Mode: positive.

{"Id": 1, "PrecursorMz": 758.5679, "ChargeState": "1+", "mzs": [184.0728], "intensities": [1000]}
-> Lipid PC 34:2 (C42H80NO8P, [M+H]+); chains and positions are not fixed. RT = 649 s CE 25.
Assigned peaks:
- m/z 184.0728 C5H15NO4P+

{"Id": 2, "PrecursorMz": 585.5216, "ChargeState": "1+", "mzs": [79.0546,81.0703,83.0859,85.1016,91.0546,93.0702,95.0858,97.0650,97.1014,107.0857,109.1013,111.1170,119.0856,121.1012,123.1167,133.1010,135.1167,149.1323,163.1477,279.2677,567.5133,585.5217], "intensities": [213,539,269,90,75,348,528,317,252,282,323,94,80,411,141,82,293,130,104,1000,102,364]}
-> Best ion formula, uncertain: C39H69O3+. This ion alone may not settle the call. RT = 650 s CE 25.
Assigned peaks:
- m/z 79.0546 C6H7+
- m/z 81.0703 C6H9+
- m/z 83.0859 C6H11+
- m/z 85.1016 C6H13+
- m/z 91.0546 C7H7+
- m/z 93.0702 C7H9+
- m/z 95.0858 C7H11+
- m/z 97.0650 C6H9O+
- m/z 97.1014 C7H13+
- m/z 107.0857 C8H11+
- m/z 109.1013 C8H13+
- m/z 111.1170 C8H15+
- m/z 119.0856 C9H11+
- m/z 121.1012 C9H13+
- m/z 123.1167 C9H15+
- m/z 133.1010 C10H13+
- m/z 135.1167 C10H15+
- m/z 149.1323 C11H17+
- m/z 163.1477 C12H19+
- m/z 279.2677 C19H35O+
- m/z 567.5133 C39H67O2+
- m/z 585.5217 C39H69O3+ (precursor)

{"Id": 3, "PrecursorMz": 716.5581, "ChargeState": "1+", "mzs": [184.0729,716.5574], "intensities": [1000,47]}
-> [M+H]+ of PC O-32:2, C40H78NO7P (rule-based lipid annotation). RT = 650 s CE 25.
Assigned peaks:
- m/z 184.0729 C5H15NO4P+
- m/z 716.5574 C40H79NO7P+ (precursor)

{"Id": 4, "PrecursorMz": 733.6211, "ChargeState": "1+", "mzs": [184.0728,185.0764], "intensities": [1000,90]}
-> Ion C41H86N2O6P+, likely [M+H]+ of C41H85N2O6P; structure open. RT = 651 s CE 25.
Assigned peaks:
- m/z 184.0728 C5H15NO4P+

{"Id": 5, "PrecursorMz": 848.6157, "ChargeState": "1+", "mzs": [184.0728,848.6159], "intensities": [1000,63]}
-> Ion C49H87NO8P+, likely [M+H]+ of C49H86NO8P; structure open. Likely class: Glycerophospholipids. RT = 651 s CE 25.
Assigned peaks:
- m/z 184.0728 C5H15NO4P+
- m/z 848.6159 C49H87NO8P+ (precursor)

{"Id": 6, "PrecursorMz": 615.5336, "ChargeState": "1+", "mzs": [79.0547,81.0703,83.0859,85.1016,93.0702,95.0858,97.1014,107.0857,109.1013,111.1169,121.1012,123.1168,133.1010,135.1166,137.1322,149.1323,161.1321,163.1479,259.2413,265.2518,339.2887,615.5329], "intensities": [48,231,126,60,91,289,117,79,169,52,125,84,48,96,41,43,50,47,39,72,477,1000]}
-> The ion is C40H71O4+. RT = 652 s CE 25.
Assigned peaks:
- m/z 79.0547 C6H7+
- m/z 81.0703 C6H9+
- m/z 83.0859 C6H11+
- m/z 85.1016 C6H13+
- m/z 93.0702 C7H9+
- m/z 95.0858 C7H11+
- m/z 97.1014 C7H13+
- m/z 107.0857 C8H11+
- m/z 109.1013 C8H13+
- m/z 111.1169 C8H15+
- m/z 121.1012 C9H13+
- m/z 123.1168 C9H15+
- m/z 133.1010 C10H13+
- m/z 135.1166 C10H15+
- m/z 137.1322 C10H17+
- m/z 149.1323 C11H17+
- m/z 161.1321 C12H17+
- m/z 163.1479 C12H19+
- m/z 259.2413 C19H31+
- m/z 265.2518 C18H33O+
- m/z 339.2887 C21H39O3+
- m/z 615.5329 C40H71O4+ (precursor)

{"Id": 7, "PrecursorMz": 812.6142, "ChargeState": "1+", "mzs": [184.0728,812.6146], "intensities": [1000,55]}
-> Lipid PC 38:3 (C46H86NO8P, [M+H]+); chains and positions are not fixed. RT = 652 s CE 25.
Assigned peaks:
- m/z 184.0728 C5H15NO4P+
- m/z 812.6146 C46H87NO8P+ (precursor)

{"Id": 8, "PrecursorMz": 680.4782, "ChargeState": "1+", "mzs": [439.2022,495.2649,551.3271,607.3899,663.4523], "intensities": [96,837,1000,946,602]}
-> The ion is C42H67NO4P+. RT = 652 s CE 25.
Assigned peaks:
- m/z 439.2022 C26H32O4P+
- m/z 495.2649 C30H40O4P+
- m/z 551.3271 C34H48O4P+
- m/z 607.3899 C38H56O4P+
- m/z 663.4523 C42H64O4P+

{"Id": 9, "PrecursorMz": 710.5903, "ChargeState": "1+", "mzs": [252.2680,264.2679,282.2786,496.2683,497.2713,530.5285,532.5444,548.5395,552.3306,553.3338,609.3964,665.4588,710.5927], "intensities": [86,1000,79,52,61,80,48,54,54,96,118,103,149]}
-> Ion C42H80NO7+, likely [M+H-H2O]+ of C42H81NO8; structure open. RT = 652 s CE 25.
Assigned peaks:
- m/z 252.2680 C17H34N+
- m/z 264.2679 C18H34N+
- m/z 282.2786 C18H36NO+
- m/z 530.5285 C36H68NO+
- m/z 532.5444 C36H70NO+
- m/z 548.5395 C36H70NO2+
- m/z 710.5927 C42H80NO7+ (precursor)

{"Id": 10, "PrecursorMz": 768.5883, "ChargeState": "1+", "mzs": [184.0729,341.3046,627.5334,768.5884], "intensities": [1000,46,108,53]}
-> ether phosphatidylcholine; PC O-36:4; C44H82NO7P; [M+H]+. RT = 653 s CE 25.
Assigned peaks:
- m/z 184.0729 C5H15NO4P+
- m/z 341.3046 C21H41O3+
- m/z 627.5334 C41H71O4+
- m/z 768.5884 C44H83NO7P+ (precursor)

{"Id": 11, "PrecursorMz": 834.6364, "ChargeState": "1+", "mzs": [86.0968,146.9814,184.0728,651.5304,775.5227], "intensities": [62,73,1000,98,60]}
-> Ion C49H89NO7P+, likely [M+H]+ of C49H88NO7P; structure open. RT = 654 s CE 25.
Assigned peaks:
- m/z 86.0968 C5H12N+
- m/z 184.0728 C5H15NO4P+

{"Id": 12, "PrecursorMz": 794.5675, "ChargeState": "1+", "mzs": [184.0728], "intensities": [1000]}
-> Ion C45H81NO8P+, likely [M+H]+ of C45H80NO8P; structure open. RT = 655 s CE 25.
Assigned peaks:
- m/z 184.0728 C5H15NO4P+

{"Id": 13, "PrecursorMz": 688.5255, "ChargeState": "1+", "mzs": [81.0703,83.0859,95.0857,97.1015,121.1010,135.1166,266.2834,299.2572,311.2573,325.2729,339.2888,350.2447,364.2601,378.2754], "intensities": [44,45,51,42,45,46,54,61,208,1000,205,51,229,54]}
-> The ion is C38H75NO7P+. RT = 655 s CE 25.
Assigned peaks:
- m/z 81.0703 C6H9+
- m/z 83.0859 C6H11+
- m/z 95.0857 C7H11+
- m/z 97.1015 C7H13+
- m/z 121.1010 C9H13+
- m/z 135.1166 C10H15+
- m/z 266.2834 C18H36N+
- m/z 311.2573 C19H35O3+
- m/z 325.2729 C20H37O3+
- m/z 339.2888 C21H39O3+
- m/z 350.2447 C17H37NO4P+
- m/z 364.2601 C22H36O4+•

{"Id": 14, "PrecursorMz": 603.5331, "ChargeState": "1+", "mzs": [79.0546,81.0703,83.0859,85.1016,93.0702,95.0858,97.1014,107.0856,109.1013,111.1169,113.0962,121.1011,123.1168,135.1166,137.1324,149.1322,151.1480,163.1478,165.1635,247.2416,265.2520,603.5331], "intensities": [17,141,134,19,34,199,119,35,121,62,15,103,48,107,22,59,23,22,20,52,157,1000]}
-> The ion is C39H71O4+. RT = 656 s CE 25.
Assigned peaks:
- m/z 79.0546 C6H7+
- m/z 81.0703 C6H9+
- m/z 83.0859 C6H11+
- m/z 85.1016 C6H13+
- m/z 93.0702 C7H9+
- m/z 95.0858 C7H11+
- m/z 97.1014 C7H13+
- m/z 107.0856 C8H11+
- m/z 109.1013 C8H13+
- m/z 111.1169 C8H15+
- m/z 113.0962 C7H13O+
- m/z 121.1011 C9H13+
- m/z 123.1168 C9H15+
- m/z 135.1166 C10H15+
- m/z 137.1324 C10H17+
- m/z 149.1322 C11H17+
- m/z 151.1480 C11H19+
- m/z 163.1478 C12H19+
- m/z 165.1635 C12H21+
- m/z 247.2416 C18H31+
- m/z 265.2520 C18H33O+
- m/z 603.5331 C39H71O4+ (precursor)

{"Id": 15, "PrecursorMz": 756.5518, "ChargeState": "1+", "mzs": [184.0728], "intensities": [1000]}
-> Lipid PC 34:3 (C42H78NO8P, [M+H]+); chains and positions are not fixed. RT = 656 s CE 25.
Assigned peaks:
- m/z 184.0728 C5H15NO4P+

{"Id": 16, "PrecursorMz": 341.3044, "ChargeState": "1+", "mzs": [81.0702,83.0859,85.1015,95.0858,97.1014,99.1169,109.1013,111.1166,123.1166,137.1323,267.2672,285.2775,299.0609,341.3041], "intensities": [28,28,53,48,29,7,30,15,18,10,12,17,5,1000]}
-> The ion is C21H41O3+. RT = 657 s CE 25.
Assigned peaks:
- m/z 81.0702 C6H9+
- m/z 83.0859 C6H11+
- m/z 85.1015 C6H13+
- m/z 95.0858 C7H11+
- m/z 97.1014 C7H13+
- m/z 99.1169 C7H15+
- m/z 109.1013 C8H13+
- m/z 111.1166 C8H15+
- m/z 123.1166 C9H15+
- m/z 137.1323 C10H17+
- m/z 341.3041 C21H41O3+ (precursor)

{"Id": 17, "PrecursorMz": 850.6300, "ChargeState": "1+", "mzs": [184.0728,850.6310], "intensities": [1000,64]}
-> The ion is C49H89NO8P+. Likely class: Glycerophospholipids. RT = 657 s CE 25.
Assigned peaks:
- m/z 184.0728 C5H15NO4P+
- m/z 850.6310 C49H89NO8P+ (precursor)

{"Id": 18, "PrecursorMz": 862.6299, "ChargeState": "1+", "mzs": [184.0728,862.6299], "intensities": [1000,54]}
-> Ion C50H89NO8P+, likely [M+H]+ of C50H88NO8P; structure open. Likely class: Glycerophospholipids. RT = 658 s CE 25.
Assigned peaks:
- m/z 184.0728 C5H15NO4P+
- m/z 862.6299 C50H89NO8P+ (precursor)

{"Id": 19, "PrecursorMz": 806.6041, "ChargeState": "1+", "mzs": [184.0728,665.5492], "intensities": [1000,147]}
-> Best ion formula, uncertain: C47H85NO7P+. RT = 659 s CE 25.
Assigned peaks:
- m/z 184.0728 C5H15NO4P+

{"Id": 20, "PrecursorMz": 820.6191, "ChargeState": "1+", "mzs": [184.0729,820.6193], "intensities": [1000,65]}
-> Ion C48H87NO7P+, likely [M+H]+ of C48H86NO7P; structure open. RT = 659 s CE 25.
Assigned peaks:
- m/z 184.0729 C5H15NO4P+
- m/z 820.6193 C48H87NO7P+ (precursor)

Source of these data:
Sample origin: Homo sapiens
Mass spectrometer: ABI Sciex 6600 TripleTOF
Genotype: circLARP2 knockout
Strain: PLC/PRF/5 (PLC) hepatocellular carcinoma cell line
Material: Cultured cells
This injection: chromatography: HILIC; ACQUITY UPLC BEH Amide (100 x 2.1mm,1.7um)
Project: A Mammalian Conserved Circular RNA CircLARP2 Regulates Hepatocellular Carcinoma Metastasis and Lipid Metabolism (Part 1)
